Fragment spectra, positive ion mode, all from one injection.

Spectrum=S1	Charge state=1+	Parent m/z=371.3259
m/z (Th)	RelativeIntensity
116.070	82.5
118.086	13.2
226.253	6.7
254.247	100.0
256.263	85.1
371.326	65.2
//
Composition C21H43N2O3+; not identified further. tR 9.5 min.
Peak assignments: 371.326 C21H43N2O3+ (precursor); 256.263 C16H34NO+; 254.247 C16H32NO+; 226.253 C15H32N+; 118.086 C5H12NO2+; 116.070 C5H10NO2+

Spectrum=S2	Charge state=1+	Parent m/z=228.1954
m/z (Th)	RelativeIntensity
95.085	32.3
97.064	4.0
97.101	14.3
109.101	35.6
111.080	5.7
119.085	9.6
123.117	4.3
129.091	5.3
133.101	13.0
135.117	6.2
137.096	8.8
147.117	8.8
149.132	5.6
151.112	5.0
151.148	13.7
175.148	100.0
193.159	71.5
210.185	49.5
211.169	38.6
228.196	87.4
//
Composition C13H26NO2+; not identified further. Likely class: Fatty Acyls. tR 9.7 min.
Peak assignments: 228.196 C13H26NO2+ (precursor); 211.169 C13H23O2+ (NH3 lost); 210.185 C13H24NO+ (H2O lost); 193.159 C13H21O+ (H2O + NH3 lost); 175.148 C13H19+ (2 H2O + NH3 lost); 151.148 C11H19+ (C2H7NO2 lost); 151.112 C10H15O+ (C3H11NO lost); 149.132 C11H17+ (C2H9NO2 lost); 147.117 C11H15+ (C2H11NO2 lost); 135.117 C10H15+ (C3H11NO2 lost); 133.101 C10H13+ (C3H13NO2 lost); 129.091 C7H13O2+ (C6H13N lost); 123.117 C9H15+; 119.085 C9H11+; 111.080 C7H11O+; 109.101 C8H13+; 97.101 C7H13+; 97.064 C6H9O+; 95.085 C7H11+

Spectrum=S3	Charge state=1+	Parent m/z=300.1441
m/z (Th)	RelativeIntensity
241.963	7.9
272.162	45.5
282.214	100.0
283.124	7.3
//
Not annotated. tR 9.9 min.

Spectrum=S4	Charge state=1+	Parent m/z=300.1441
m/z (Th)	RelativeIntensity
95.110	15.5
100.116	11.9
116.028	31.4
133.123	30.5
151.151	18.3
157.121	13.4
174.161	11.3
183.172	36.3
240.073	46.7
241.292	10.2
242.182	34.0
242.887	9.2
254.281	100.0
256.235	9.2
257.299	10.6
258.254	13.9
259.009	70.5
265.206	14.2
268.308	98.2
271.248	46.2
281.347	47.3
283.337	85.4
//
Not annotated. tR 10.1 min.

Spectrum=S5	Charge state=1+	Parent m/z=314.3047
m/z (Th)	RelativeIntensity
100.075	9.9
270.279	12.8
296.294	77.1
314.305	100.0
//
Likely formula C19H39NO2 ([M+H]+, ion C19H40NO2+). tR 10.2 min.
Peak assignments: 314.305 C19H40NO2+ (precursor); 296.294 C19H38NO+ (H2O lost); 270.279 C17H36NO+ (C2H4O lost); 100.075 C5H10NO+

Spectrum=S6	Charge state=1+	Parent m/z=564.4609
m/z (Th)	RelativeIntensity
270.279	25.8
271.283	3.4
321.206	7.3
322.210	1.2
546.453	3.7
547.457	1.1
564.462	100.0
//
Formula only (level 4): C34H61NO5, [M+H]+. tR 12.0 min.
Peak assignments: 564.462 C34H62NO5+ (precursor); 546.453 C34H60NO4+ (H2O lost); 321.206 C19H29O4+; 270.279 C17H36NO+

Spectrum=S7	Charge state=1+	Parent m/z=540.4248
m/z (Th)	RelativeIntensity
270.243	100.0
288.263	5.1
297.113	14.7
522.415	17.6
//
Best ion formula, uncertain: C31H58NO6+. tR 12.4 min.
Peak assignments: 522.415 C31H56NO5+ (H2O lost); 270.243 C16H32NO2+

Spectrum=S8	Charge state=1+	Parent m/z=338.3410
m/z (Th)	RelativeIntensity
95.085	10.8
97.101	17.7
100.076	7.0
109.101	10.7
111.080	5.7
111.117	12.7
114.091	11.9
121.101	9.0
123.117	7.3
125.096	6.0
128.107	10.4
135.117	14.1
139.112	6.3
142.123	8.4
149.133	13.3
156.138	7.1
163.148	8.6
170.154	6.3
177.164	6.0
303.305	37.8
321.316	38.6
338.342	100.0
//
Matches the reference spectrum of FA 22:1 amide: C22H43NO, ion [M+H]+. tR 13.7 min.
Peak assignments: 338.342 C22H44NO+ (precursor); 321.316 C22H41O+ (NH3 lost); 303.305 C22H39+ (H2O + NH3 lost); 177.164 C13H21+; 170.154 C10H20NO+; 163.148 C12H19+; 156.138 C9H18NO+; 149.133 C11H17+; 142.123 C8H16NO+; 139.112 C9H15O+; 135.117 C10H15+; 128.107 C7H14NO+; 123.117 C9H15+; 121.101 C9H13+; 114.091 C6H12NO+; 111.117 C8H15+; 109.101 C8H13+; 97.101 C7H13+

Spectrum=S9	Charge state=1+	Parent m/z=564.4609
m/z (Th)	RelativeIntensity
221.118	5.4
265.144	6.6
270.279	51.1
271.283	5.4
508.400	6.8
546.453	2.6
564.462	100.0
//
Level 4: C34H61NO5 | [M+H]+. tR 13.8 min.
Peak assignments: 564.462 C34H62NO5+ (precursor); 546.453 C34H60NO4+ (H2O lost); 508.400 C30H54NO5+ (C4H8 lost); 270.279 C17H36NO+; 265.144 C15H21O4+; 221.118 C13H17O3+

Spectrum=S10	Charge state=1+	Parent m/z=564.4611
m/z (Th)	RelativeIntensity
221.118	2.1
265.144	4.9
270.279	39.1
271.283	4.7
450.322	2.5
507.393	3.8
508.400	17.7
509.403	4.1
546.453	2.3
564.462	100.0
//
Formula only (level 4): C34H61NO5, [M+H]+. tR 14.0 min.
Peak assignments: 564.462 C34H62NO5+ (precursor); 546.453 C34H60NO4+ (H2O lost); 508.400 C30H54NO5+ (C4H8 lost); 450.322 C26H44NO5+; 270.279 C17H36NO+; 265.144 C15H21O4+; 221.118 C13H17O3+

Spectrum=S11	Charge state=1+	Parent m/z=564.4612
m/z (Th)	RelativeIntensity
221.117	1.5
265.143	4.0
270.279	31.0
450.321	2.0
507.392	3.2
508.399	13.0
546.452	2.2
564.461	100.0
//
C34H62NO5+ fits the precursor and fragments; [M+H]+ of C34H61NO5. Structure not assigned. tR 14.2 min.
Peak assignments: 564.461 C34H62NO5+ (precursor); 546.452 C34H60NO4+ (H2O lost); 508.399 C30H54NO5+ (C4H8 lost); 507.392 C30H53NO5+•; 450.321 C26H44NO5+; 270.279 C17H36NO+; 265.143 C15H21O4+; 221.117 C13H17O3+

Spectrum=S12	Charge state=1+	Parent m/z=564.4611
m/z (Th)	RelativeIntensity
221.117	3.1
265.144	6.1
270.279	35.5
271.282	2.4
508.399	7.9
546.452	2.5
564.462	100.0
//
Best formula C34H61NO5 as [M+H]+; not identified further. tR 14.4 min.
Peak assignments: 564.462 C34H62NO5+ (precursor); 546.452 C34H60NO4+ (H2O lost); 508.399 C30H54NO5+ (C4H8 lost); 270.279 C17H36NO+; 265.144 C15H21O4+; 221.117 C13H17O3+

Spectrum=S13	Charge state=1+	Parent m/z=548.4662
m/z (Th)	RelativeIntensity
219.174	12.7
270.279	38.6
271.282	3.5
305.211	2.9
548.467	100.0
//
Formula only (level 4): ion C34H62NO4+; adduct uncertain. tR 14.6 min.
Peak assignments: 548.467 C34H62NO4+ (precursor); 305.211 C19H29O3+; 270.279 C17H36NO+; 219.174 C15H23O+

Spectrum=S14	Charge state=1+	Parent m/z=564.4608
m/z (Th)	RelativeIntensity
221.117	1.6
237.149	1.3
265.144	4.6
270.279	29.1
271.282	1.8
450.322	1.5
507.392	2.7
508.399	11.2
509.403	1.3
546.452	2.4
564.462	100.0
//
Ion C34H62NO5+; neutral C34H61NO5, RDBE 5; structure open. tR 14.7 min.
Peak assignments: 564.462 C34H62NO5+ (precursor); 546.452 C34H60NO4+ (H2O lost); 508.399 C30H54NO5+ (C4H8 lost); 450.322 C26H44NO5+; 270.279 C17H36NO+; 265.144 C15H21O4+; 237.149 C14H21O3+; 221.117 C13H17O3+

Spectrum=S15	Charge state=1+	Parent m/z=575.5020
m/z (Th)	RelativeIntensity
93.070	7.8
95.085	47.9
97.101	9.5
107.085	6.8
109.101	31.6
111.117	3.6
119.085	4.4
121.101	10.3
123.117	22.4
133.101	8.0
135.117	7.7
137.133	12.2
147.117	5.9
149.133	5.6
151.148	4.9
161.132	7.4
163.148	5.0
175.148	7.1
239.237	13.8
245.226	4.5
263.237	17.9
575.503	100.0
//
Composition C37H67O4+; not identified further. tR 15.0 min.
Peak assignments: 575.503 C37H67O4+ (precursor); 263.237 C18H31O+; 245.226 C18H29+; 239.237 C16H31O+; 175.148 C13H19+; 163.148 C12H19+; 161.132 C12H17+; 151.148 C11H19+; 149.133 C11H17+; 147.117 C11H15+; 137.133 C10H17+; 135.117 C10H15+; 133.101 C10H13+; 123.117 C9H15+; 121.101 C9H13+; 119.085 C9H11+; 111.117 C8H15+; 109.101 C8H13+; 107.085 C8H11+; 97.101 C7H13+; 95.085 C7H11+; 93.070 C7H9+

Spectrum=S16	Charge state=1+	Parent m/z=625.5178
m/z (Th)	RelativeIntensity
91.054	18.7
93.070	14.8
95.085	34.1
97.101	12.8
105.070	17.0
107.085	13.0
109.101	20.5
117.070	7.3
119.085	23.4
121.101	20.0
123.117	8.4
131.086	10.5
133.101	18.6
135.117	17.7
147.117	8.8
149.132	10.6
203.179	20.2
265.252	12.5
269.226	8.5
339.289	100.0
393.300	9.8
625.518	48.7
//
Likely formula C41H70O5 ([M+H-H2O]+, ion C41H69O4+). tR 15.3 min.
Peak assignments: 625.518 C41H69O4+ (precursor); 393.300 C24H41O4+; 339.289 C21H39O3+; 269.226 C20H29+; 265.252 C18H33O+; 203.179 C15H23+; 149.132 C11H17+; 147.117 C11H15+; 135.117 C10H15+; 133.101 C10H13+; 131.086 C10H11+; 123.117 C9H15+; 121.101 C9H13+; 119.085 C9H11+; 117.070 C9H9+; 109.101 C8H13+; 107.085 C8H11+; 105.070 C8H9+; 97.101 C7H13+; 95.085 C7H11+; 93.070 C7H9+; 91.054 C7H7+

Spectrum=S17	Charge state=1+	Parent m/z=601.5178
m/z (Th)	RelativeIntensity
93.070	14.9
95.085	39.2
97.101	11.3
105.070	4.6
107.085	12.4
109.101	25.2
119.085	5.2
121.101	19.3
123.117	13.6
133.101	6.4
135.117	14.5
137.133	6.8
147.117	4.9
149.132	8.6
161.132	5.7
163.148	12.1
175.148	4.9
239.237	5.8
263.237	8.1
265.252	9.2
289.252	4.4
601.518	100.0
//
Likely formula C39H70O5 ([M+H-H2O]+, ion C39H69O4+). Likely class: Glycerolipids. tR 15.5 min.
Peak assignments: 601.518 C39H69O4+ (precursor); 289.252 C20H33O+; 265.252 C18H33O+; 263.237 C18H31O+; 239.237 C16H31O+; 175.148 C13H19+; 163.148 C12H19+; 161.132 C12H17+; 149.132 C11H17+; 147.117 C11H15+; 137.133 C10H17+; 135.117 C10H15+; 133.101 C10H13+; 123.117 C9H15+; 121.101 C9H13+; 119.085 C9H11+; 109.101 C8H13+; 107.085 C8H11+; 105.070 C8H9+; 97.101 C7H13+; 95.085 C7H11+; 93.070 C7H9+

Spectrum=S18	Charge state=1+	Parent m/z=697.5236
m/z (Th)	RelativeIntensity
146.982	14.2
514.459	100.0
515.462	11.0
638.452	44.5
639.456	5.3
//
Lipid SM 32:1;O2 (C37H75N2O6P, [M+Na]+); chains and positions are not fixed. tR 15.8 min.
Peak assignments: 638.452 C34H66NNaO6P+ (C3H9N lost); 514.459 C32H61NNaO2+; 146.982 C2H5NaO4P+

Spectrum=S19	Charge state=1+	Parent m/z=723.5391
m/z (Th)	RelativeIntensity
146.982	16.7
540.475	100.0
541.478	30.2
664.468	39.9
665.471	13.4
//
Likely formula C39H77N2O6P ([M+Na]+, ion C39H77N2NaO6P+). tR 16.0 min.
Peak assignments: 664.468 C36H68NNaO6P+ (C3H9N lost); 146.982 C2H5NaO4P+

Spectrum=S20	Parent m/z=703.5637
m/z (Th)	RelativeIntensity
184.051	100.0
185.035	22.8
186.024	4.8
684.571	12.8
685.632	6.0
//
Unassigned. tR 16.3 min.

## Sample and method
Species: Homo sapiens
Material: plasma
Extract: modified Folch chloroform/methanol
Method: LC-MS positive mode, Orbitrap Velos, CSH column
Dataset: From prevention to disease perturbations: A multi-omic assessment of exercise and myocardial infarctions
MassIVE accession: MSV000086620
